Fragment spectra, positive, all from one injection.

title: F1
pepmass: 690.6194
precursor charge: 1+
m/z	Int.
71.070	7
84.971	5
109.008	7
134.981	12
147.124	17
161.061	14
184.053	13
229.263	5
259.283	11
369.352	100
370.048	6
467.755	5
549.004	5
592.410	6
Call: Level 3: CE 20:4 | C47H76O2 | [M+NH4]+. Observed at 48.5 min.

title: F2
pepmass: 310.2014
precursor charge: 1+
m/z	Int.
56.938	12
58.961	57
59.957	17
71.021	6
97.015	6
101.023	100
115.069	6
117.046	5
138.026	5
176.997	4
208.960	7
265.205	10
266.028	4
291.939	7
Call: Ion formula C17H28NO4+; adduct and structure open. Observed at 58.9 min.

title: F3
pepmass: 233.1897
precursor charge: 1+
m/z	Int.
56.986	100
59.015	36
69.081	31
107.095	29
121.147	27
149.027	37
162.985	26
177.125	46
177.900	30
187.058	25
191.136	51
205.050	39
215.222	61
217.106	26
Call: No confident match or formula. Observed at 55.1 min.

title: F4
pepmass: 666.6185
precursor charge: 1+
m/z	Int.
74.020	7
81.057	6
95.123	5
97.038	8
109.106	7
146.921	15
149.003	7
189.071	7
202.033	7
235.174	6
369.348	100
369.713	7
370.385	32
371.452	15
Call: Fragments are those of a cholesteryl ester. Mass fits CE 18:2, C45H76O2, as [M+NH4]+. Observed at 55.9 min.

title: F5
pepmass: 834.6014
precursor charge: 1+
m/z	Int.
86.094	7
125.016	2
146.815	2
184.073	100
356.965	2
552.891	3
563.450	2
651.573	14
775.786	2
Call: Lipid: PC 40:6 (C48H84NO8P, [M+H]+). Observed at 55.4 min.

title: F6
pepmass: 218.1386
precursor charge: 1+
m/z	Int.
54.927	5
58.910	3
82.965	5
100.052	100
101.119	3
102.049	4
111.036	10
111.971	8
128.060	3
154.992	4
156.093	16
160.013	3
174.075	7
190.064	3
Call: Ion formula C10H20NO4+; adduct and structure open. Observed at 47.8 min.

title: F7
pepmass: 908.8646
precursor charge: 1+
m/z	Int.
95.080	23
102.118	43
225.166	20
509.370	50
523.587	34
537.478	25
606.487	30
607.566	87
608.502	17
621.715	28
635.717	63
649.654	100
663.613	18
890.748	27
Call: [M+NH4]+ of TG 54:0, C57H110O6 (rule-based lipid annotation). Observed at 46.7 min.

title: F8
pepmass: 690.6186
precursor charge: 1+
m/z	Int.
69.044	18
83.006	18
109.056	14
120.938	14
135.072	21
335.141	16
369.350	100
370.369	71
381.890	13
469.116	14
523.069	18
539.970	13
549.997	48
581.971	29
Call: CE 20:4, C47H76O2, [M+NH4]+; cholesteryl ester by its class-specific fragments. Double-bond position and branching are not determined. Observed at 48.1 min.

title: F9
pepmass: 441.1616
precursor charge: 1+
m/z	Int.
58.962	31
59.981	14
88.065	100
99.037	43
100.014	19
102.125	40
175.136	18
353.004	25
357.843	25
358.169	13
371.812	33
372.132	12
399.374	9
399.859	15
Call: No annotation. Observed at 52.3 min.

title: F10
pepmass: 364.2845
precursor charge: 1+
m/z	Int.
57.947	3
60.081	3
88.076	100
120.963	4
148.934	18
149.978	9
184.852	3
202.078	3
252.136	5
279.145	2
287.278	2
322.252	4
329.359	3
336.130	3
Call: Ion formula C22H38NO3+; adduct and structure open. Observed at 52.9 min.

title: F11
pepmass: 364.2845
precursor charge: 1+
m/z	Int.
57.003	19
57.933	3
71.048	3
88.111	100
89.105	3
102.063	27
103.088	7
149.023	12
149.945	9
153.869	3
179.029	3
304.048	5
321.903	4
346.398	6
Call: Main product ions: 149.023 C8H5O3+, 88.111 C5H14N+. Ion formula C22H38NO3+; adduct and structure open. Observed at 47.1 min.

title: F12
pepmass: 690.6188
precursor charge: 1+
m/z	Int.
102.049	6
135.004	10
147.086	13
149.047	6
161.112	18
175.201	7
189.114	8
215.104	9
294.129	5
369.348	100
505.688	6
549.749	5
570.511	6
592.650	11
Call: Level 3: CE 20:4 | C47H76O2 | [M+NH4]+. Observed at 48.9 min.

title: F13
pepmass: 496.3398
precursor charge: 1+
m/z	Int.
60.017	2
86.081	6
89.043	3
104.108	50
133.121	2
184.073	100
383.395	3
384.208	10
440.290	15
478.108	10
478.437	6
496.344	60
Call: Fragments are those of a lysophosphatidylcholine. Mass fits LPC 16:0, C24H50NO7P, as [M+H]+. The spectrum gives chain length, not branching or attachment site. Observed at 46.6 min.

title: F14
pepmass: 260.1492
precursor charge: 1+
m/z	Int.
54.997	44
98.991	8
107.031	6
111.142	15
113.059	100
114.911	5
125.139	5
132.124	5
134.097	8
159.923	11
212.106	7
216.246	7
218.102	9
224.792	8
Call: Assigned ions: 218.102 C9H16NO5+, 134.097 C9H12N+, 113.059 C6H9O2+. Ion formula C12H22NO5+; adduct and structure open. Observed at 57.7 min.

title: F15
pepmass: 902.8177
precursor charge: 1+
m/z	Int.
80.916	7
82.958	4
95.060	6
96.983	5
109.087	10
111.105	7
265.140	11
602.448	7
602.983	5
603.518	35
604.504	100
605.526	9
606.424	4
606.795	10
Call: Ion formula C57H108NO6+; adduct and structure open. Class: Glycerolipids. Observed at 55.7 min.

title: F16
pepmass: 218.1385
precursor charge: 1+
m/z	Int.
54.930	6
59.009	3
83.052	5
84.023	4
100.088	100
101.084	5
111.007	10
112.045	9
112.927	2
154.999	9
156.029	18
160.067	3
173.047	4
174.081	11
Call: Ion formula C10H20NO4+; adduct and structure open. Observed at 53.9 min.

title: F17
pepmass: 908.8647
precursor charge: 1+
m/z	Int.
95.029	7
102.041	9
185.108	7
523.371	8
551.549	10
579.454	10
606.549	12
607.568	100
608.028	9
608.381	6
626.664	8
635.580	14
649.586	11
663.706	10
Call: [M+NH4]+ of TG 54:0, C57H110O6 (rule-based lipid annotation). Sum composition; the individual chains are not resolved. Observed at 47.1 min.

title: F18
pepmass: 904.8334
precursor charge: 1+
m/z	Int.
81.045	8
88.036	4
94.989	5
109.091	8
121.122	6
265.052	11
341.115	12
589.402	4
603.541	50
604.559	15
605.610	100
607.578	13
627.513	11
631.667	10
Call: Ion formula C57H110NO6+; adduct and structure open. Class: Glycerolipids. Observed at 51.1 min.

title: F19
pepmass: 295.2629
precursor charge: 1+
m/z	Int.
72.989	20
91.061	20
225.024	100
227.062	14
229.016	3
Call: No confident match or formula. Observed at 57.8 min.

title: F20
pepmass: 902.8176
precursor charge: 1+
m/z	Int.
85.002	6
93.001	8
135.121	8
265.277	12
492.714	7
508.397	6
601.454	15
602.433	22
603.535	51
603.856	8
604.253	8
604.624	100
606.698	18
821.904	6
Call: Peaks explained: 603.535 C39H71O4+, 508.397 C30H54NO5+. Level 3: TG 54:3 | C57H104O6 | [M+NH4]+. Only the total of carbons and double bonds is known. Observed at 53.7 min.

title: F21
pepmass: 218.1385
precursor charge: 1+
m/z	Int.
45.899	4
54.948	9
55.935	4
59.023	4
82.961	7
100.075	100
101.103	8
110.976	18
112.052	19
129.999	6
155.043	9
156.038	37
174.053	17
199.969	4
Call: Ion formula C10H20NO4+; adduct and structure open. Observed at 47.6 min.

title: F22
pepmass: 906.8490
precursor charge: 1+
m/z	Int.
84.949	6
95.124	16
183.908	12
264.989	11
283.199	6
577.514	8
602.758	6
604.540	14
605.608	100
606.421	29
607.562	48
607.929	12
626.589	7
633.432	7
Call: Ion formula C57H112NO6+; adduct and structure open. Class: Glycerolipids. Observed at 46.5 min.

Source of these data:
Sample origin: Homo sapiens
Instrument: Orbitrap Eclipse
Study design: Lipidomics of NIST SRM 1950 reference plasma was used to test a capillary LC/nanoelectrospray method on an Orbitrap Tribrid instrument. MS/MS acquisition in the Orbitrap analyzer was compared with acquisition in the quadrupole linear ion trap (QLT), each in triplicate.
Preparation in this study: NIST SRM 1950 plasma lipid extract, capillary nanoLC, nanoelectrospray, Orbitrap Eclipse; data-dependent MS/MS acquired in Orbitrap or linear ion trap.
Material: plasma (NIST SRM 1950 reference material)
Method: MS/MS in quadrupole linear ion trap
Project: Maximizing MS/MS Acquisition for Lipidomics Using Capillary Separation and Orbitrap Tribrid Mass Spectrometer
Keywords: lipidomics, nanoLC, tribrid instrument
